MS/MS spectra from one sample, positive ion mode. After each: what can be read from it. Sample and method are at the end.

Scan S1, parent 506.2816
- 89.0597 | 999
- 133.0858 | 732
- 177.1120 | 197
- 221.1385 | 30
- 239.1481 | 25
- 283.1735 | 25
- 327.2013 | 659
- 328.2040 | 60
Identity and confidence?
Likely formula C20H40O13 ([M+NH4]+, ion C20H44NO13+). Estimated probability 0.96. Observed at 119 s.
Candidates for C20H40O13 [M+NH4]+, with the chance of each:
  OCCOCCOCCOCCOCCOCCOCCOC1OC(CO)C(O)C(O)C1O (in silico) 0.20
  none of these 0.80
Peak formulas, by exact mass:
  89.0597 C4H9O2+
  177.1120 C8H17O4+
  327.2013 C14H31O8+ loss of C6H13NO5

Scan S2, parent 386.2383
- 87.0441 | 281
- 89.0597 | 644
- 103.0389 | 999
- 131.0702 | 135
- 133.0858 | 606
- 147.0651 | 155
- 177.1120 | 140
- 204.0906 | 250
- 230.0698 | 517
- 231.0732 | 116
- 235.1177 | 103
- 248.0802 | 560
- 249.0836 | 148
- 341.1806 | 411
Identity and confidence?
Likely formula C16H32O9 ([M+NH4]+, ion C16H36NO9+). Estimated probability 0.92. Observed at 133 s.
Candidates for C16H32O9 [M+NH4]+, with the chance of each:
  CCOC(=O)COCCOCCOCCOCCOCCOCCO 0.14
  none of these 0.86
Peak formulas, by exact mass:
  87.0441 C4H7O2+
  89.0597 C4H9O2+
  103.0389 C4H7O3+
  131.0702 C6H11O3+
  147.0651 C6H11O4+
  177.1120 C8H17O4+
  341.1806 C14H29O9+ loss of C2H7N

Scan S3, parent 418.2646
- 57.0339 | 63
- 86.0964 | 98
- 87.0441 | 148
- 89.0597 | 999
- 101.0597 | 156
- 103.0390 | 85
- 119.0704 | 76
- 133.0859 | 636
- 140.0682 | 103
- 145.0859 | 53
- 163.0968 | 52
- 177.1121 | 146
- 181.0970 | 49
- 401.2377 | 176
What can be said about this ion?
Likely formula C17H36O10 ([M+NH4]+, ion C17H40NO10+). Estimated probability 0.96. Observed at 138 s.
Candidates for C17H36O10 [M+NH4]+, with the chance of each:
  OCCOCCOCCOCCOCCOCC(O)COCCOCCO (in silico) 0.08
  OCCOCCOCCOCCOCC(O)COCCOCCOCCO (in silico) 0.07
  none of these 0.85
Peak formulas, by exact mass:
  57.0339 C3H5O+
  87.0441 C4H7O2+
  89.0597 C4H9O2+
  101.0597 C5H9O2+
  103.0390 C4H7O3+
  119.0704 C5H11O3+
  145.0859 C7H13O3+
  163.0968 C7H15O4+
  177.1121 C8H17O4+
  401.2377 C17H37O10+ loss of NH3

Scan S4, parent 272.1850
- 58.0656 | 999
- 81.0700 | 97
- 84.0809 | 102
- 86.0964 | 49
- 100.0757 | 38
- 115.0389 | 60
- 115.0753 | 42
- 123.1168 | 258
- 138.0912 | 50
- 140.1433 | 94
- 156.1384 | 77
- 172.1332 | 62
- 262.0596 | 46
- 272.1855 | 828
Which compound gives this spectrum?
Level 3: related to the [M+H]+ ion of 2,2,6,6-Tetramethyl-4-piperidinyl methacrylate, C=C(C)C(=O)OC1CC(C)(C)NC(C)(C)C1, with +CH2O2 (+46.0055 Da). (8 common, 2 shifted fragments) Ion C14H26NO4+, neutral C14H25NO4. The scaffold is a hypothesis. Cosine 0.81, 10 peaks. Observed at 139 s.
Peak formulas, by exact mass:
  58.0656 C3H8N+
  81.0700 C6H9+ loss of C8H17NO4
  84.0809 C5H10N+ loss of C9H16O4
  115.0389 C5H7O3+ loss of C9H19NO
  115.0753 C6H11O2+ loss of C8H15NO2
  123.1168 C9H15+ loss of C5H11NO4
  140.1433 C9H18N+ loss of C5H8O4
  272.1855 C14H26NO4+ precursor

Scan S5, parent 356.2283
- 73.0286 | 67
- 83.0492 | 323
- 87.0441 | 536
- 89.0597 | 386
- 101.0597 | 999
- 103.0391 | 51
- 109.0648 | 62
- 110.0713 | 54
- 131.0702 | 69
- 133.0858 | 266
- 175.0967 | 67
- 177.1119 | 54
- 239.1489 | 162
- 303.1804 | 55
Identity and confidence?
Likely formula C15H30O8 ([M+NH4]+, ion C15H34NO8+). Estimated probability 0.96. Observed at 140 s.
Peak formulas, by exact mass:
  73.0286 C3H5O2+
  83.0492 C5H7O+
  87.0441 C4H7O2+
  89.0597 C4H9O2+
  101.0597 C5H9O2+
  103.0391 C4H7O3+
  109.0648 C7H9O+
  131.0702 C6H11O3+
  175.0967 C8H15O4+ loss of C7H19NO4
  177.1119 C8H17O4+ loss of C7H17NO4
  239.1489 C10H23O6+ loss of C5H11NO2
  303.1804 C15H27O6+ loss of 2 H2O + NH3

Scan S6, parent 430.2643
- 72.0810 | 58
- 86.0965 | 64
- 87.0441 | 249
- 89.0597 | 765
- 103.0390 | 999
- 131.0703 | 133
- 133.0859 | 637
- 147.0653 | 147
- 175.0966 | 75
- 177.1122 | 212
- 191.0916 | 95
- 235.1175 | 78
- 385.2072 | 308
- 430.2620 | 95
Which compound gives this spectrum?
Likely formula C18H36O10 ([M+NH4]+, ion C18H40NO10+). Estimated probability 0.94. Observed at 143 s.
Candidates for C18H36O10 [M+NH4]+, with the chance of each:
  CCOC(=O)COCCOCCOCCOCCOCCOCCOCCO 0.35
  COC(=O)CCOCCOCCOCCOCCOCCOCCOCCO 0.13
  none of these 0.52
Peak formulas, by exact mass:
  87.0441 C4H7O2+
  89.0597 C4H9O2+
  103.0390 C4H7O3+
  131.0703 C6H11O3+
  147.0653 C6H11O4+
  175.0966 C8H15O4+
  177.1122 C8H17O4+
  191.0916 C8H15O5+
  235.1175 C10H19O6+ loss of C8H21NO4
  385.2072 C16H33O10+ loss of C2H7N
  430.2620 C18H40NO10+ precursor

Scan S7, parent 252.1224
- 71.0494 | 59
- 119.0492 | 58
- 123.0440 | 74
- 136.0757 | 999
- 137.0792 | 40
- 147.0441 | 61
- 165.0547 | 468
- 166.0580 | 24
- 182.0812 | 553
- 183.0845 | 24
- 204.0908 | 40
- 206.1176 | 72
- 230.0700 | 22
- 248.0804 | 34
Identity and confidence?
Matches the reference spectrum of Tyr-C4:0. Formula C13H17NO4, ion [M+H]+, structure CCCC(=O)NC(Cc1ccc(O)cc1)C(=O)O. Stereochemistry is not determined. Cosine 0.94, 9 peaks. Observed at 144 s.
Peak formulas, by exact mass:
  71.0494 C4H7O+ loss of C9H11NO3
  119.0492 C8H7O+ loss of C5H11NO3
  123.0440 C7H7O2+ loss of C6H11NO2
  136.0757 C8H10NO+ tyrosine immonium
  147.0441 C9H7O2+ loss of C4H11NO2
  165.0547 C9H9O3+ loss of C4H9NO
  182.0812 C9H12NO3+ loss of C4H6O
  206.1176 C12H16NO2+ loss of CH2O2

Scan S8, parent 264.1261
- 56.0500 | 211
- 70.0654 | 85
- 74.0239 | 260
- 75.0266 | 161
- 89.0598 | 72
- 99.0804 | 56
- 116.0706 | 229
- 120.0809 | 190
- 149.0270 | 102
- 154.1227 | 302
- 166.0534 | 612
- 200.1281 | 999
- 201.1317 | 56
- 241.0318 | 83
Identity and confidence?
Likely formula C11H21NO4S ([M+H]+, ion C11H22NO4S+). Class: Carboxylic acids and derivatives. Estimated probability 0.97. Observed at 145 s.
Peak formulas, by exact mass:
  56.0500 C3H6N+
  70.0654 C4H8N+ loss of C7H14O4S
  74.0239 C2H4NO2+ loss of C9H18O2S
  75.0266 C3H7S+ loss of C8H15NO4
  89.0598 C4H9O2+ loss of C7H13NO2S
  99.0804 C6H11O+ loss of C5H11NO3S
  116.0706 C5H10NO2+ loss of C6H12O2S
  120.0809 C8H10N+ loss of C3H12O4S
  149.0270 C5H9O3S+ loss of C6H13NO
  154.1227 C9H16NO+ loss of C2H6O3S
  166.0534 C5H12NO3S+ loss of C6H10O
  200.1281 C10H18NO3+ loss of CH4OS

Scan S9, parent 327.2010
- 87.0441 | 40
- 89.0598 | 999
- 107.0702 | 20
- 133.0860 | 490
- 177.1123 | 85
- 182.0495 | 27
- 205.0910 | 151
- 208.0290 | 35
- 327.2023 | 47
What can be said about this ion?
C14H30O8, seen as [M+H]+; assigned to heptaethylene glycol, OCCOCCOCCOCCOCCOCCOCCO. Estimated probability 0.96. Observed at 146 s.
Candidates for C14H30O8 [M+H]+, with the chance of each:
  heptaethylene glycol, OCCOCCOCCOCCOCCOCCOCCO 0.96
  none of these 0.04
Peak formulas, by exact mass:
  89.0598 C4H9O2+
  177.1123 C8H17O4+ loss of C6H14O4
  327.2023 C14H31O8+ precursor

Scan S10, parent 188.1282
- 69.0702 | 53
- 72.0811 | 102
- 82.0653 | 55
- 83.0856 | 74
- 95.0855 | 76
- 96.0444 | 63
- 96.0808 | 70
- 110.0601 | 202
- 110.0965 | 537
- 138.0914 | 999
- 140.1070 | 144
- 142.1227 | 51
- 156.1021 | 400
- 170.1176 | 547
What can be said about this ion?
Likely formula C9H17NO3 ([M+H]+, ion C9H18NO3+). Estimated probability 0.97. Observed at 150 s.
Peak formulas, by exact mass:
  69.0702 C5H9+ loss of C4H9NO3
  72.0811 C4H10N+ loss of C5H8O3
  82.0653 C5H8N+ loss of C4H10O3
  83.0856 C6H11+ loss of C3H7NO3
  95.0855 C7H11+ loss of C2H7NO3
  96.0444 C5H6NO+ loss of C4H12O2
  96.0808 C6H10N+ loss of C3H8O3
  110.0601 C6H8NO+ loss of C3H10O2
  110.0965 C7H12N+ loss of C2H6O3
  138.0914 C8H12NO+ loss of CH6O2
  140.1070 C8H14NO+ loss of CH4O2
  142.1227 C8H16NO+ loss of CH2O2
  156.1021 C8H14NO2+ loss of CH4O
  170.1176 C9H16NO2+ loss of H2O

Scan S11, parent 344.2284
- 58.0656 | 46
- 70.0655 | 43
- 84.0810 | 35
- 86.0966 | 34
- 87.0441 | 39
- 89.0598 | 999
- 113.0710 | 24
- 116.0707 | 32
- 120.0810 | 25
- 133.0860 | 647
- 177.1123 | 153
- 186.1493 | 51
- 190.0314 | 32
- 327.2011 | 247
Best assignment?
C14H30O8, seen as [M+NH4]+; assigned to heptaethylene glycol, OCCOCCOCCOCCOCCOCCOCCO. Estimated probability 0.95. Observed at 151 s.
Candidates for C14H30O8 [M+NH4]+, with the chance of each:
  heptaethylene glycol, OCCOCCOCCOCCOCCOCCOCCO 0.95
  none of these 0.05
Peak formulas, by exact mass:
  89.0598 C4H9O2+
  177.1123 C8H17O4+ loss of C6H17NO4
  186.1493 C10H20NO2+ loss of C4H14O6
  327.2011 C14H31O8+ loss of NH3

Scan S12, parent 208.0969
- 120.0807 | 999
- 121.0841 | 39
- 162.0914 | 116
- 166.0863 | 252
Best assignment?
C11H13NO3, seen as [M+H]+. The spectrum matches N-acetylphenylalanine, CC(=O)NC(Cc1ccccc1)C(=O)O (MSI level 2). Isomers are not excluded. Observed at 151 s.
Peak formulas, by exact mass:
  120.0807 C8H10N+ phenylalanine immonium
  162.0914 C10H12NO+ loss of CH2O2
  166.0863 C9H12NO2+ loss of C2H2O

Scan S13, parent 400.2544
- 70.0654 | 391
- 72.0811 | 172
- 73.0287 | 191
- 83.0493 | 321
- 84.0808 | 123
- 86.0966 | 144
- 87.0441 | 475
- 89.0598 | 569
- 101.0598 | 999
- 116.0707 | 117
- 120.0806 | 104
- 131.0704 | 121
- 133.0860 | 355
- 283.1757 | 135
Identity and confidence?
The ion is C17H38NO9+. Estimated probability 0.96. Observed at 153 s.
Peak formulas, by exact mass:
  73.0287 C3H5O2+
  83.0493 C5H7O+
  87.0441 C4H7O2+
  89.0598 C4H9O2+
  101.0598 C5H9O2+
  131.0704 C6H11O3+
  283.1757 C12H27O7+ loss of C5H11NO2

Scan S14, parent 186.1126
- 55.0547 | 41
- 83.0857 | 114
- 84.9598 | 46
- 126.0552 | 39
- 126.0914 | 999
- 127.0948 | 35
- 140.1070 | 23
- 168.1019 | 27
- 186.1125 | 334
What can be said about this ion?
The ion is C9H16NO3+. Estimated probability 0.99. Observed at 153 s.
Peak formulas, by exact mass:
  55.0547 C4H7+ loss of C5H9NO3
  83.0857 C6H11+ loss of C3H5NO3
  126.0914 C7H12NO+ loss of C2H4O2
  186.1125 C9H16NO3+ precursor

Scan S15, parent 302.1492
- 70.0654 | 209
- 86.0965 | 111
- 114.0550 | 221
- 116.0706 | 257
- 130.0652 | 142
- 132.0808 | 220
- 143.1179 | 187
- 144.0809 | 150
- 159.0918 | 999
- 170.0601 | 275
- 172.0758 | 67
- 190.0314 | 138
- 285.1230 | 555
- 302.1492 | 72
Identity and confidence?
[M+H]+ of C16H19N3O3. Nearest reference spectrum trp-pro, NC(Cc1c[nH]c2ccccc12)C(=O)N1CCCC1C(=O)O; the fit is partial, so an isomer is as likely. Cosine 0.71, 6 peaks. Observed at 154 s.
Peak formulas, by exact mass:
  132.0808 C9H10N+ loss of C7H10N2O3
  144.0809 C10H10N+ loss of C6H10N2O3
  159.0918 C10H11N2+ loss of C6H9NO3
  170.0601 C11H8NO+ loss of C5H12N2O2
  285.1230 C16H17N2O3+ loss of NH3
  302.1492 C16H20N3O3+ precursor

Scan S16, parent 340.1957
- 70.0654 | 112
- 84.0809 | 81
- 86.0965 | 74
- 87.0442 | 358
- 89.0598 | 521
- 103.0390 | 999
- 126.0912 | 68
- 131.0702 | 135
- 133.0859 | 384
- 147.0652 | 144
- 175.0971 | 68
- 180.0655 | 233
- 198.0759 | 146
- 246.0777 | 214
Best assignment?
The ion is C14H30NO8+. Estimated probability 0.99. Observed at 155 s.
Peak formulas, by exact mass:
  87.0442 C4H7O2+
  89.0598 C4H9O2+
  103.0390 C4H7O3+
  131.0702 C6H11O3+
  147.0652 C6H11O4+ loss of C8H19NO4
  175.0971 C8H15O4+ loss of C6H15NO4
  180.0655 C9H10NO3+ loss of C5H20O5

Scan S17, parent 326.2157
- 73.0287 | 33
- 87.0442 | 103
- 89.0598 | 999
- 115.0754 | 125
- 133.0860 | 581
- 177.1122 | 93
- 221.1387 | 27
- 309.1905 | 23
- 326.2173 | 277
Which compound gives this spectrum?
Likely formula C14H28O7 ([M+NH4]+, ion C14H32NO7+). Estimated probability 0.93. Observed at 155 s.
Candidates, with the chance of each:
  21-Crown-7, C1COCCOCCOCCOCCOCCOCCO1 as [M+NH4]+ 0.45
  C=COCCOCCOCCOCCOCCOCCO as [M+NH4]+ 0.12
  2-methyl-1,3,6,9,12,15,18-heptaoxacycloicosane, CC1OCCOCCOCCOCCOCCOCCO1 as [M+NH4]+ 0.07
  NCCOCCOCCOCCOCCOCCOCCO as [M+H]+ 0.03
  none of these 0.33
Peak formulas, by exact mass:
  87.0442 C4H7O2+
  89.0598 C4H9O2+
  115.0754 C6H11O2+
  177.1122 C8H17O4+ loss of C6H15NO3
  326.2173 C14H32NO7+ precursor

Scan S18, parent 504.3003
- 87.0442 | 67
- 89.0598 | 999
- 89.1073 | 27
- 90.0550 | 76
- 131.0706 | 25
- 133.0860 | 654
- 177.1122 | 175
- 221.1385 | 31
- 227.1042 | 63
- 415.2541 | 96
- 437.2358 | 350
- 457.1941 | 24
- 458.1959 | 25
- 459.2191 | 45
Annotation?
Likely formula C21H42O12 ([M+NH4]+, ion C21H46NO12+). Estimated probability 0.93. Observed at 157 s.
Candidates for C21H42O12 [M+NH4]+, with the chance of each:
  O=C(O)CCOCCOCCOCCOCCOCCOCCOCCOCCOCCO 0.14
  COC(=O)COCCOCCOCCOCCOCCOCCOCCOCCOCCO 0.07
  none of these 0.79
Peak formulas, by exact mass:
  87.0442 C4H7O2+
  89.0598 C4H9O2+
  177.1122 C8H17O4+
  415.2541 C18H39O10+ loss of C3H7NO2
  437.2358 C20H37O10+ loss of CH9NO2

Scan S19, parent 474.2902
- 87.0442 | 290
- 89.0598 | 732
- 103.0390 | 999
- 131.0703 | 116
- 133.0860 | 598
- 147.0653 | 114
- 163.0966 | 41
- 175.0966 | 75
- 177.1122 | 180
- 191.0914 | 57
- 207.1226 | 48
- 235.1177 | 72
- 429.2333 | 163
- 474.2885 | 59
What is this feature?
Likely formula C20H40O11 ([M+NH4]+, ion C20H44NO11+). Estimated probability 0.98. Observed at 158 s.
Candidates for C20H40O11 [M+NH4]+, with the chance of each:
  CCOC(=O)COCCOCCOCCOCCOCCOCCOCCOCCO (in silico) 0.19
  none of these 0.81
Peak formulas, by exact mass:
  87.0442 C4H7O2+
  89.0598 C4H9O2+
  103.0390 C4H7O3+
  131.0703 C6H11O3+
  147.0653 C6H11O4+
  163.0966 C7H15O4+
  175.0966 C8H15O4+
  177.1122 C8H17O4+
  191.0914 C8H15O5+
  207.1226 C9H19O5+
  235.1177 C10H19O6+
  429.2333 C18H37O11+ loss of C2H7N
  474.2885 C20H44NO11+ precursor

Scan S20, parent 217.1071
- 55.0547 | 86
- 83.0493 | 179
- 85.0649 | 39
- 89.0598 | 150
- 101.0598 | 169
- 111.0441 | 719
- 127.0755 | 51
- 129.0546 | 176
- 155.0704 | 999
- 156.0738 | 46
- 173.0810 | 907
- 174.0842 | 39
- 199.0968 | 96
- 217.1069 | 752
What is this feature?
The ion is C10H17O5+. Estimated probability 0.99. Observed at 160 s.
Peak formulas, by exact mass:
  55.0547 C4H7+ loss of C6H10O5
  83.0493 C5H7O+ loss of C5H10O4
  89.0598 C4H9O2+ loss of C6H8O3
  101.0598 C5H9O2+ loss of C5H8O3
  111.0441 C6H7O2+ loss of C4H10O3
  127.0755 C7H11O2+ loss of C3H6O3
  129.0546 C6H9O3+ loss of C4H8O2
  155.0704 C8H11O3+ loss of C2H6O2
  173.0810 C8H13O4+ loss of C2H4O
  199.0968 C10H15O4+ loss of H2O
  217.1069 C10H17O5+ precursor

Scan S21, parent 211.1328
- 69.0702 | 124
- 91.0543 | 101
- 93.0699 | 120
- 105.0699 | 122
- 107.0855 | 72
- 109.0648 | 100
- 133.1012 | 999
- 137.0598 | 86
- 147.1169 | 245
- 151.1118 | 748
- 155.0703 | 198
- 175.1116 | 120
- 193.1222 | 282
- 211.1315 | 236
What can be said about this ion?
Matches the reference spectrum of Jasmonic acid. Formula C12H18O3, ion [M+H]+, structure CCC=CCC1C(=O)CCC1CC(=O)O. Regioisomers cannot be ruled out by MS2. Observed at 160 s.
Peak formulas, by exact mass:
  69.0702 C5H9+ loss of C7H10O3
  91.0543 C7H7+ loss of C5H12O3
  93.0699 C7H9+ loss of C5H10O3
  105.0699 C8H9+ loss of C4H10O3
  107.0855 C8H11+ loss of C4H8O3
  109.0648 C7H9O+ loss of C5H10O2
  137.0598 C8H9O2+ loss of C4H10O
  147.1169 C11H15+ loss of CH2O2 + H2O
  151.1118 C10H15O+ loss of C2H4O2
  155.0703 C8H11O3+ loss of C4H8
  175.1116 C12H15O+ loss of 2 H2O
  193.1222 C12H17O2+ loss of H2O
  211.1315 C12H19O3+ precursor

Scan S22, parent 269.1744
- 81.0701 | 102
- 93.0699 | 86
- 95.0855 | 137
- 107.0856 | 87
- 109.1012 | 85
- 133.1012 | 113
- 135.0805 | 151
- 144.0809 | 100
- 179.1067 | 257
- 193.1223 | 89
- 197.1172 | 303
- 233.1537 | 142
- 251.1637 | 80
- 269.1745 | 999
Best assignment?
The ion is C15H25O4+. Estimated probability 1.00. Observed at 160 s.
Candidates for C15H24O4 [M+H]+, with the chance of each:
  CC1CCC2C(C)COC3OC4(C)CCC1C32OO4 0.06
  Deoxydihydro-artemisinin, CC1CCC2C(C)C(O)OC3OC4(C)CCC1C32O4 0.06
  none of these 0.88
Peak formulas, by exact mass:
  81.0701 C6H9+ loss of C9H16O4
  93.0699 C7H9+ loss of C8H16O4
  95.0855 C7H11+ loss of C8H14O4
  107.0856 C8H11+ loss of C7H14O4
  109.1012 C8H13+ loss of C7H12O4
  135.0805 C9H11O+ loss of C6H14O3
  179.1067 C11H15O2+ loss of C4H10O2
  193.1223 C12H17O2+ loss of C3H8O2
  197.1172 C11H17O3+ loss of C4H8O
  233.1537 C15H21O2+ loss of 2 H2O
  251.1637 C15H23O3+ loss of H2O
  269.1745 C15H25O4+ precursor

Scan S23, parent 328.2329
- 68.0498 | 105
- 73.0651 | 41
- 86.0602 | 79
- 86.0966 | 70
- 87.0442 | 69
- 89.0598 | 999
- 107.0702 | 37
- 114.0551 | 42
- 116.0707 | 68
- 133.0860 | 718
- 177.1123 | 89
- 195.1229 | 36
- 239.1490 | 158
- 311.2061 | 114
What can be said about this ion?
Likely formula C14H30O7 ([M+NH4]+, ion C14H34NO7+). Estimated probability 0.91. Observed at 162 s.
Candidates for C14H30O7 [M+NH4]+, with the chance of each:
  CCOCCOCCOCCOCCOCCOCCO 0.48
  CCC(O)COCCOCCOCCOCCOCCO 0.03
  none of these 0.49
Peak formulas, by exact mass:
  73.0651 C4H9O+
  87.0442 C4H7O2+
  89.0598 C4H9O2+
  177.1123 C8H17O4+ loss of C6H17NO3
  239.1490 C10H23O6+ loss of C4H11NO
  311.2061 C14H31O7+ loss of NH3

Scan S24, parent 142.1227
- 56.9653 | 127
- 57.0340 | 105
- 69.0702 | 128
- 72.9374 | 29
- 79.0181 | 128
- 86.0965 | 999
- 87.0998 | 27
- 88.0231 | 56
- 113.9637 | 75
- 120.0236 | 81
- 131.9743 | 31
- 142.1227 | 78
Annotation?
The ion is C8H16NO+. May be an in-source fragment. Estimated probability 0.98. Observed at 162 s.
Peak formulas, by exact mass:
  57.0340 C3H5O+ loss of C5H11N
  69.0702 C5H9+ loss of C3H7NO
  86.0965 C5H12N+ loss of C3H4O
  142.1227 C8H16NO+ precursor

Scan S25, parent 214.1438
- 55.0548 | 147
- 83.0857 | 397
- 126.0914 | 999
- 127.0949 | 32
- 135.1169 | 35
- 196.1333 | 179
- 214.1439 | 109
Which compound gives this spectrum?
The ion is C11H20NO3+. Estimated probability 1.00. Observed at 162 s.
Peak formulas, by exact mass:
  55.0548 C4H7+ loss of C7H13NO3
  83.0857 C6H11+ loss of C5H9NO3
  126.0914 C7H12NO+ loss of C4H8O2
  196.1333 C11H18NO2+ loss of H2O
  214.1439 C11H20NO3+ precursor

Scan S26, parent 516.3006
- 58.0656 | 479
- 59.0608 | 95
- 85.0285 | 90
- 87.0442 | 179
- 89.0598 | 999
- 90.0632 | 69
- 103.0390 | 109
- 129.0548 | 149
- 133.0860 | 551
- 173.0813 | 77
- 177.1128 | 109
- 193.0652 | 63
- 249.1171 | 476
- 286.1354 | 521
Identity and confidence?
The ion is C22H46NO12+. Estimated probability 0.97. Observed at 164 s.
Peak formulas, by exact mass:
  85.0285 C4H5O2+
  87.0442 C4H7O2+
  89.0598 C4H9O2+
  103.0390 C4H7O3+
  129.0548 C6H9O3+
  173.0813 C8H13O4+
  177.1128 C8H17O4+
  193.0652 C14H9O+

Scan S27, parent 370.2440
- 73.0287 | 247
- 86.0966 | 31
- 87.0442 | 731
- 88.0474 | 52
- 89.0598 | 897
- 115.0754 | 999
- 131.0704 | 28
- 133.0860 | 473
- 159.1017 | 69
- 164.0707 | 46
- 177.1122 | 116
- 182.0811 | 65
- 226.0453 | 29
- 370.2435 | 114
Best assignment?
Likely formula C16H32O8 ([M+NH4]+, ion C16H36NO8+). Estimated probability 0.99. Observed at 168 s.
Peak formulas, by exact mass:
  73.0287 C3H5O2+
  87.0442 C4H7O2+
  89.0598 C4H9O2+
  115.0754 C6H11O2+
  159.1017 C8H15O3+
  164.0707 C9H10NO2+
  177.1122 C8H17O4+ loss of C8H19NO4
  182.0811 C9H12NO3+ loss of C7H24O5
  370.2435 C16H36NO8+ precursor

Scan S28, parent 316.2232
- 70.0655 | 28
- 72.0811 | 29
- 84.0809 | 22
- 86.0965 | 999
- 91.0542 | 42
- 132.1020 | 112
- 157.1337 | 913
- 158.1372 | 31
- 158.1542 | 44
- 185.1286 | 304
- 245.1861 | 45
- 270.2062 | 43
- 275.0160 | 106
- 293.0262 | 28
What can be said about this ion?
Likely formula C15H29N3O4 ([M+H]+, ion C15H30N3O4+). Estimated probability 0.98. Observed at 169 s.
Candidates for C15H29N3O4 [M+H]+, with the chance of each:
  Ala-Ile-Ile, CCC(C)C(NC(=O)C(NC(=O)C(C)N)C(C)CC)C(=O)O 0.08
  Ala-Ile-Leu, CCC(C)C(NC(=O)C(C)N)C(=O)NC(CC(C)C)C(=O)O 0.06
  Ala-Leu-Ile, CCC(C)C(NC(=O)C(CC(C)C)NC(=O)C(C)N)C(=O)O 0.05
  Ala-Leu-Leu, CC(C)CC(NC(=O)C(CC(C)C)NC(=O)C(C)N)C(=O)O 0.03
  none of these 0.78
Peak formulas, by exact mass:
  86.0965 C5H12N+
  91.0542 C7H7+
  132.1020 C6H14NO2+ loss of C9H16N2O2
  157.1337 C8H17N2O+ loss of C7H13NO3
  158.1542 C9H20NO+ loss of C6H10N2O3
  185.1286 C9H17N2O2+ loss of C6H13NO2
  245.1861 C12H25N2O3+ loss of C3H5NO

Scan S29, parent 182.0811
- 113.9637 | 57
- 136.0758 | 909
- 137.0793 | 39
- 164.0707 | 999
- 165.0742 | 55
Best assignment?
The ion is C9H12NO3+. Estimated probability 1.00. Observed at 170 s.
Peak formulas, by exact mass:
  136.0758 C8H10NO+ loss of CH2O2
  164.0707 C9H10NO2+ loss of H2O

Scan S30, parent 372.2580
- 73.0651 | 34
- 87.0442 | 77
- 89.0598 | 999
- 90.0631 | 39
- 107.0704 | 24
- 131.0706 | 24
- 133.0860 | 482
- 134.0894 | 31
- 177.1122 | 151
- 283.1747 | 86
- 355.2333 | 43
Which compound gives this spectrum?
Likely formula C16H34O8 ([M+NH4]+, ion C16H38NO8+). Estimated probability 0.98. Observed at 171 s.
Candidates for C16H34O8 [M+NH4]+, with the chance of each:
  CCOCCOCCOCCOCCOCCOCCOCCO 0.30
  none of these 0.70
Peak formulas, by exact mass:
  87.0442 C4H7O2+
  89.0598 C4H9O2+
  177.1122 C8H17O4+ loss of C8H21NO4
  283.1747 C12H27O7+ loss of C4H11NO
  355.2333 C16H35O8+ loss of NH3

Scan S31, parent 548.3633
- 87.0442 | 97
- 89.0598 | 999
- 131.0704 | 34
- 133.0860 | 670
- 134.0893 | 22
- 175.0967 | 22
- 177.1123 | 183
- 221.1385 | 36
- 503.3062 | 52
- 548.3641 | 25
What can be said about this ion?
Likely formula C24H50O12 ([M+NH4]+, ion C24H54NO12+). Class: Organooxygen compounds. Estimated probability 0.94. Observed at 171 s.
Candidates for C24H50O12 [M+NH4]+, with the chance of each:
  CCOCCOCCOCCOCCOCCOCCOCCOCCOCCOCCOCCO (in silico) 0.13
  none of these 0.87
Peak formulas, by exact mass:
  87.0442 C4H7O2+
  89.0598 C4H9O2+
  177.1123 C8H17O4+
  503.3062 C22H47O12+ loss of C2H7N
  548.3641 C24H54NO12+ precursor

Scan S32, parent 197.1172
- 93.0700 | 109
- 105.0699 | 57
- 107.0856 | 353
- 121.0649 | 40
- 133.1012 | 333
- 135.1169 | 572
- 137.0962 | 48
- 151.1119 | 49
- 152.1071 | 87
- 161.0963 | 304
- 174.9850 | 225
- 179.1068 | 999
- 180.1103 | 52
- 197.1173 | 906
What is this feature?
[M+H]+ of Loliolide (C11H16O3); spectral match. CC1(C)CC(O)CC2(C)OC(=O)C=C12. Observed at 174 s.
Peak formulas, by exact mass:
  93.0700 C7H9+ loss of C4H8O3
  105.0699 C8H9+ loss of C3H8O3
  107.0856 C8H11+ loss of C3H6O3
  121.0649 C8H9O+ loss of C3H8O2
  135.1169 C10H15+ loss of CH2O3
  137.0962 C9H13O+ loss of C2H4O2
  151.1119 C10H15O+ loss of CH2O2
  161.0963 C11H13O+ loss of 2 H2O
  179.1068 C11H15O2+ loss of H2O
  197.1173 C11H17O3+ precursor

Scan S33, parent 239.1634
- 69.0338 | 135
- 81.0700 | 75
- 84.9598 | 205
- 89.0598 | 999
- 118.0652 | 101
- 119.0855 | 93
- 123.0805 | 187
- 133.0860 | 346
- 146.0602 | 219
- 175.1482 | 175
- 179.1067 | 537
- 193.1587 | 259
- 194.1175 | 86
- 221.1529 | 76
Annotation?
The ion is C14H23O3+. Estimated probability 0.96. Observed at 175 s.
Peak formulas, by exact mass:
  69.0338 C4H5O+ loss of C10H18O2
  81.0700 C6H9+ loss of C8H14O3
  119.0855 C9H11+ loss of C5H12O3
  123.0805 C8H11O+ loss of C6H12O2
  175.1482 C13H19+ loss of CH2O2 + H2O
  179.1067 C11H15O2+ loss of C3H8O
  193.1587 C13H21O+ loss of CH2O2
  221.1529 C14H21O2+ loss of H2O

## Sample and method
Source: Homo sapiens
Instrument: Q Exactive
Study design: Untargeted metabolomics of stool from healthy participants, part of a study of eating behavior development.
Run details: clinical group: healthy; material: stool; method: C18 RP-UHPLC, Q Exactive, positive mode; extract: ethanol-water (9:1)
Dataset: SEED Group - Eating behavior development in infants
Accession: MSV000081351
